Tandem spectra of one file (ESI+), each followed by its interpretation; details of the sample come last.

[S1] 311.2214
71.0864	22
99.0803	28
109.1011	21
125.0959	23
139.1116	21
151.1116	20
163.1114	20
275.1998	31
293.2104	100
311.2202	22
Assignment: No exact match. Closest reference: FA 18:2;O ([M+H]+ 297.2424), shifted by +13.9793 (+O -H2). Formula C18H30O4, [M+H]+. The formula is firmer than the structure. RT 4.9 min.
Fragment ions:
71.0864 = C5H11+
99.0803 = C6H11O+
109.1011 = C8H13+
151.1116 = C10H15O+
163.1114 = C11H15O+
275.1998 = C18H27O2+
293.2104 = C18H29O3+
311.2202 = precursor

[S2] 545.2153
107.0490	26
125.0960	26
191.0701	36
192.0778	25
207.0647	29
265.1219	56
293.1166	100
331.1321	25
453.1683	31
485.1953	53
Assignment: The ion is C32H33O8+. Confidence 0.95. RT 6.1 min.
Fragment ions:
107.0490 = C7H7O+
191.0701 = C11H11O3+
192.0778 = C11H12O3+•
207.0647 = C11H11O4+
265.1219 = C18H17O2+
293.1166 = C19H17O3+
331.1321 = C22H19O3+
453.1683 = C29H25O5+
485.1953 = C30H29O6+

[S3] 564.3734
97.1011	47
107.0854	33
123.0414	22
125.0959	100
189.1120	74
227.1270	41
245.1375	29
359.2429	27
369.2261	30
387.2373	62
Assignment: Likely formula C28H50O10 ([M+NH4]+, ion C28H54NO10+). Confidence 0.92. RT 5.6 min.
Fragment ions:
97.1011 = C7H13+
107.0854 = C8H11+
189.1120 = C9H17O4+
227.1270 = C12H19O4+
245.1375 = C12H21O5+
359.2429 = C19H35O6+
387.2373 = C20H35O7+

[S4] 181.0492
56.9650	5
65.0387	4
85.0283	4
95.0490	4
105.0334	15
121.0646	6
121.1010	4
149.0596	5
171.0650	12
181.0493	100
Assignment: The ion is C9H9O4+. Possibly formed in the source. Confidence 1.00. RT 4.6 min.
Fragment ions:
65.0387 = C5H5+
85.0283 = C4H5O2+
95.0490 = C6H7O+
105.0334 = C7H5O+
181.0493 = precursor

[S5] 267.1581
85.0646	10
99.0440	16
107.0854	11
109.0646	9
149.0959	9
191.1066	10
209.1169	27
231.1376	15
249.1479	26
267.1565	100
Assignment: Unassigned. RT 4.6 min.

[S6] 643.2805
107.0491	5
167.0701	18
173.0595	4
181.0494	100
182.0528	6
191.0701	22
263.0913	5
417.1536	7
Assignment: No annotation. RT 4.6 min.

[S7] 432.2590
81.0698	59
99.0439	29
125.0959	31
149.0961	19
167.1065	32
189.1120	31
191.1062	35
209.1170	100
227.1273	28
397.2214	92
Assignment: Likely formula C21H34O8 ([M+NH4]+, ion C21H38NO8+). Confidence 0.99. RT 4.7 min.
Fragment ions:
81.0698 = C6H9+
99.0439 = C5H7O2+
149.0961 = C10H13O+
167.1065 = C10H15O2+
189.1120 = C9H17O4+
191.1062 = C12H15O2+
209.1170 = C12H17O3+
227.1273 = C12H19O4+
397.2214 = C21H33O7+

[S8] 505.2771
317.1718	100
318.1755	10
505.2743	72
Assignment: Likely formula C26H42O8 ([M+Na]+, ion C26H42NaO8+). Confidence 0.97. RT 5.7 min.
Fragment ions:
317.1718 = C17H26NaO4+
505.2743 = precursor

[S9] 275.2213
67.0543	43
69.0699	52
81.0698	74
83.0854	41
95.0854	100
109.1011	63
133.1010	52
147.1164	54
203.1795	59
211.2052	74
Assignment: Likely formula C15H30O4 ([M+H]+, ion C15H31O4+). Confidence 0.98. RT 5.4 min.
Fragment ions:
67.0543 = C5H7+
69.0699 = C5H9+
81.0698 = C6H9+
83.0854 = C6H11+
95.0854 = C7H11+
109.1011 = C8H13+
133.1010 = C10H13+
147.1164 = C11H15+
203.1795 = C15H23+
211.2052 = C14H27O+

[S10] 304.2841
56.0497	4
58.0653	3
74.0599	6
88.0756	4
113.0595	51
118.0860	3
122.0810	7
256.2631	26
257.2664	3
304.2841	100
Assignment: The ion is C17H38NO3+. Likely class: Organonitrogen compounds. Confidence 0.99. RT 5.6 min.
Fragment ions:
56.0497 = C3H6N+
58.0653 = C3H8N+
74.0599 = C3H8NO+
88.0756 = C4H10NO+
113.0595 = C6H9O2+
118.0860 = C5H12NO2+
122.0810 = C4H12NO3+
256.2631 = C16H34NO+
304.2841 = precursor

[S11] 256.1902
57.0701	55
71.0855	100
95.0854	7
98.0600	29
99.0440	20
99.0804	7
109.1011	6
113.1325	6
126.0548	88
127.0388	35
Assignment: The ion is C14H26NO3+. Confidence 1.00. RT 5.6 min.
Fragment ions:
57.0701 = C4H9+
71.0855 = C5H11+
95.0854 = C7H11+
98.0600 = C5H8NO+
99.0440 = C5H7O2+
99.0804 = C6H11O+
109.1011 = C8H13+
113.1325 = C8H17+
126.0548 = C6H8NO2+
127.0388 = C6H7O3+

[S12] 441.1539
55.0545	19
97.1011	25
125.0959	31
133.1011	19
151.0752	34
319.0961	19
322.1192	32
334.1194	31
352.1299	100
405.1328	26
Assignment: Best ion formula, uncertain: C24H25O8+. Confidence 0.56. RT 4.8 min.
Fragment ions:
55.0545 = C4H7+
97.1011 = C7H13+
133.1011 = C10H13+
151.0752 = C9H11O2+
319.0961 = C20H15O4+
322.1192 = C20H18O4+•
334.1194 = C21H18O4+•
352.1299 = C21H20O5+•
405.1328 = C24H21O6+

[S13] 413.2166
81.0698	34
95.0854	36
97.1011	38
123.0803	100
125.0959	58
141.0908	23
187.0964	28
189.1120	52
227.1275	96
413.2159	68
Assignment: The ion is C21H33O8+. This ion alone may not settle the call. Confidence 0.94. RT 4.6 min.
Fragment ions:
81.0698 = C6H9+
95.0854 = C7H11+
97.1011 = C7H13+
141.0908 = C8H13O2+
187.0964 = C9H15O4+
189.1120 = C9H17O4+
227.1275 = C12H19O4+
413.2159 = precursor

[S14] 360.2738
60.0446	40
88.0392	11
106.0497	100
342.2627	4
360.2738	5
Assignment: Likely formula C19H37NO5 ([M+H]+, ion C19H38NO5+). Likely class: Carboxylic acids and derivatives. Confidence 0.99. RT 6.1 min.
Fragment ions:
60.0446 = C2H6NO+
88.0392 = C3H6NO2+
106.0497 = C3H8NO3+
342.2627 = C19H36NO4+
360.2738 = precursor

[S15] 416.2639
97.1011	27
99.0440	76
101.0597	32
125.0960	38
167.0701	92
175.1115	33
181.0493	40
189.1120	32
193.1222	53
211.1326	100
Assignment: Likely formula C21H34O7 ([M+NH4]+, ion C21H38NO7+). Confidence 0.88. RT 5.1 min.
Fragment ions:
97.1011 = C7H13+
99.0440 = C5H7O2+
101.0597 = C5H9O2+
167.0701 = C9H11O3+
175.1115 = C12H15O+
181.0493 = C9H9O4+
189.1120 = C9H17O4+
193.1222 = C12H17O2+
211.1326 = C12H19O3+

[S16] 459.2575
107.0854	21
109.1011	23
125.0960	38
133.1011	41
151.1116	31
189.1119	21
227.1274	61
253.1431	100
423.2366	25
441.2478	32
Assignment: The ion is C23H39O9+. Confidence 0.96. RT 5.3 min.
Fragment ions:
107.0854 = C8H11+
109.1011 = C8H13+
133.1011 = C10H13+
151.1116 = C10H15O+
189.1119 = C9H17O4+
227.1274 = C12H19O4+
253.1431 = C14H21O4+
423.2366 = C23H35O7+
441.2478 = C23H37O8+

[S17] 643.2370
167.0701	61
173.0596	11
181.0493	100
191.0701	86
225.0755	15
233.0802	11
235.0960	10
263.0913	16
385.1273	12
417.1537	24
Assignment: Likely formula C33H38O13 ([M+H]+, ion C33H39O13+). Likely class: Furanoid lignans. Confidence 0.88. RT 4.7 min.
Fragment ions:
167.0701 = C9H11O3+
173.0596 = C11H9O2+
181.0493 = C9H9O4+
191.0701 = C11H11O3+
225.0755 = C11H13O5+
233.0802 = C13H13O4+
235.0960 = C13H15O4+
263.0913 = C14H15O5+
385.1273 = C21H21O7+
417.1537 = C22H25O8+

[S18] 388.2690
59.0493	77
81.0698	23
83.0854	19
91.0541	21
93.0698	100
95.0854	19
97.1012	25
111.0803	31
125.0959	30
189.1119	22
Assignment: Likely formula C20H34O6 ([M+NH4]+, ion C20H38NO6+). Confidence 0.75. RT 5.9 min.
Fragment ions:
59.0493 = C3H7O+
81.0698 = C6H9+
83.0854 = C6H11+
91.0541 = C7H7+
93.0698 = C7H9+
95.0854 = C7H11+
97.1012 = C7H13+
111.0803 = C7H11O+
189.1119 = C9H17O4+

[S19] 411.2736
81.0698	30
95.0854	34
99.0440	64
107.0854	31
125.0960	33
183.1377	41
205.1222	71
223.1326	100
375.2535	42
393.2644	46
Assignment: The ion is C23H39O6+. Confidence 0.93. RT 5.4 min.
Fragment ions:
81.0698 = C6H9+
95.0854 = C7H11+
99.0440 = C5H7O2+
107.0854 = C8H11+
183.1377 = C11H19O2+
205.1222 = C13H17O2+
223.1326 = C13H19O3+
375.2535 = C23H35O4+
393.2644 = C23H37O5+

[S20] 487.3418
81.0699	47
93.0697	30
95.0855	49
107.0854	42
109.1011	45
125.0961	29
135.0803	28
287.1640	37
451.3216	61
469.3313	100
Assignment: The ion is C30H47O5+. Likely class: Prenol lipids. Confidence 1.00. RT 5.7 min.
Fragment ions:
81.0699 = C6H9+
93.0697 = C7H9+
95.0855 = C7H11+
107.0854 = C8H11+
109.1011 = C8H13+
135.0803 = C9H11O+
287.1640 = C18H23O3+
451.3216 = C30H43O3+
469.3313 = C30H45O4+

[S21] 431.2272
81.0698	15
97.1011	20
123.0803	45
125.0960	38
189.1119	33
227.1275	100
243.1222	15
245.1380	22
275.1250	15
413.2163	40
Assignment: The ion is C21H35O9+. Confidence 0.96. RT 4.6 min.
Fragment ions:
81.0698 = C6H9+
97.1011 = C7H13+
189.1119 = C9H17O4+
227.1275 = C12H19O4+
243.1222 = C12H19O5+
245.1380 = C12H21O5+
413.2163 = C21H33O8+

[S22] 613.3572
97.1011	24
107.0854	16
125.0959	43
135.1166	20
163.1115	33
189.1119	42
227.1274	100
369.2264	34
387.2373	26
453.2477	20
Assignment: Likely formula C32H52O11 ([M+H]+, ion C32H53O11+). Confidence 0.92. RT 6.1 min.
Fragment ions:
97.1011 = C7H13+
107.0854 = C8H11+
135.1166 = C10H15+
163.1115 = C11H15O+
189.1119 = C9H17O4+
227.1274 = C12H19O4+
369.2264 = C20H33O6+
387.2373 = C20H35O7+
453.2477 = C24H37O8+

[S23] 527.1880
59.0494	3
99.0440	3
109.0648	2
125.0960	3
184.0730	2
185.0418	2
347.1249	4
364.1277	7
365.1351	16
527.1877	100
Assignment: Likely formula C26H32O10 ([M+Na]+, ion C26H32NaO10+). Confidence 0.97. RT 4.5 min.
Fragment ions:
59.0494 = C3H7O+
99.0440 = C5H7O2+
109.0648 = C7H9O+
184.0730 = C9H12O4+•
185.0418 = C6H10NaO5+
347.1249 = C20H20NaO4+
364.1277 = C20H21NaO5+•
365.1351 = C20H22NaO5+
527.1877 = precursor

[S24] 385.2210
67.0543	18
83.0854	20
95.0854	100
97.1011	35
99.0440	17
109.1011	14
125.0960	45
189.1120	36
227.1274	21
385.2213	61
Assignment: Best ion formula, uncertain: C20H33O7+. This ion alone may not settle the call. Confidence 0.85. RT 4.8 min.
Fragment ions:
67.0543 = C5H7+
83.0854 = C6H11+
95.0854 = C7H11+
97.1011 = C7H13+
99.0440 = C5H7O2+
109.1011 = C8H13+
189.1120 = C9H17O4+
227.1274 = C12H19O4+
385.2213 = precursor

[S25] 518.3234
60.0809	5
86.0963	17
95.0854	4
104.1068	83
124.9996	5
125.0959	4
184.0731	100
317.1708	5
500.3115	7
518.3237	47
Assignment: LPC 18:3, C26H48NO7P, [M+H]+; lysophosphatidylcholine by its class-specific fragments. Double-bond position and branching are not determined. RT 5.9 min.
Fragment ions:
60.0809 = C3H10N+
86.0963 = C5H12N+
95.0854 = C7H11+
104.1068 = C5H14NO+
124.9996 = C2H6O4P+
184.0731 = C5H15NO4P+
317.1708 = C12H30O7P+
500.3115 = C26H47NO6P+
518.3237 = precursor

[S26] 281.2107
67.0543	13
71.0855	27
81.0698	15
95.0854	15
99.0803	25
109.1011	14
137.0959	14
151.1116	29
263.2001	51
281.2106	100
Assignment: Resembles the [M+H]+ spectrum of FA 18:3;O (m/z 295.2268); the precursor differs by -CH2. Ion C17H29O3+, neutral C17H28O3. Most simply one CH2 fewer (demethylated form or lower homolog), position undetermined. The link is tentative. RT 5.9 min.
Fragment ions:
67.0543 = C5H7+
71.0855 = C5H11+
81.0698 = C6H9+
95.0854 = C7H11+
99.0803 = C6H11O+
109.1011 = C8H13+
137.0959 = C9H13O+
151.1116 = C10H15O+
263.2001 = C17H27O2+
281.2106 = precursor

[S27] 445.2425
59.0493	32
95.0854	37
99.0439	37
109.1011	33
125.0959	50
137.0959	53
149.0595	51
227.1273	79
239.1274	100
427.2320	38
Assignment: The ion is C22H37O9+. Confidence 0.90. RT 5.0 min.
Fragment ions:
59.0493 = C3H7O+
95.0854 = C7H11+
99.0439 = C5H7O2+
109.1011 = C8H13+
137.0959 = C9H13O+
149.0595 = C9H9O2+
227.1273 = C12H19O4+
239.1274 = C13H19O4+
427.2320 = C22H35O8+

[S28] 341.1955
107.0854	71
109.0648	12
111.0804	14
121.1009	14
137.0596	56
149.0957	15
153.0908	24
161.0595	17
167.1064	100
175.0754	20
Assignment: The ion is C18H29O6+. Confidence 0.97. RT 4.8 min.
Fragment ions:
107.0854 = C8H11+
109.0648 = C7H9O+
111.0804 = C7H11O+
137.0596 = C8H9O2+
149.0957 = C10H13O+
153.0908 = C9H13O2+
161.0595 = C10H9O2+
167.1064 = C10H15O2+
175.0754 = C11H11O2+

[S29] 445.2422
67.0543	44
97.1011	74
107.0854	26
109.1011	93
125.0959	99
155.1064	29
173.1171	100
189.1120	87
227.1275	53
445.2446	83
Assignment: Best ion formula, uncertain: C22H37O9+. Confidence 0.88. RT 4.6 min.
Fragment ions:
67.0543 = C5H7+
97.1011 = C7H13+
107.0854 = C8H11+
109.1011 = C8H13+
155.1064 = C9H15O2+
173.1171 = C9H17O3+
189.1120 = C9H17O4+
227.1275 = C12H19O4+
445.2446 = precursor

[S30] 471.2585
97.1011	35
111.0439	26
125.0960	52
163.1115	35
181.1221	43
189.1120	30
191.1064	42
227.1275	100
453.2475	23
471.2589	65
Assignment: Best ion formula, uncertain: C24H39O9+. Confidence 0.88. RT 4.9 min.
Fragment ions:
97.1011 = C7H13+
111.0439 = C6H7O2+
163.1115 = C11H15O+
181.1221 = C11H17O2+
189.1120 = C9H17O4+
191.1064 = C12H15O2+
227.1275 = C12H19O4+
453.2475 = C24H37O8+
471.2589 = precursor

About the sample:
MS platform: Q Exactive
Study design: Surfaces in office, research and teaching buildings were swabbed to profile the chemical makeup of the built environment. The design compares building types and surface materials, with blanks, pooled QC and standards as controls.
Method: C18 positive ESI Q Exactive Plus
Run type: blank
Title: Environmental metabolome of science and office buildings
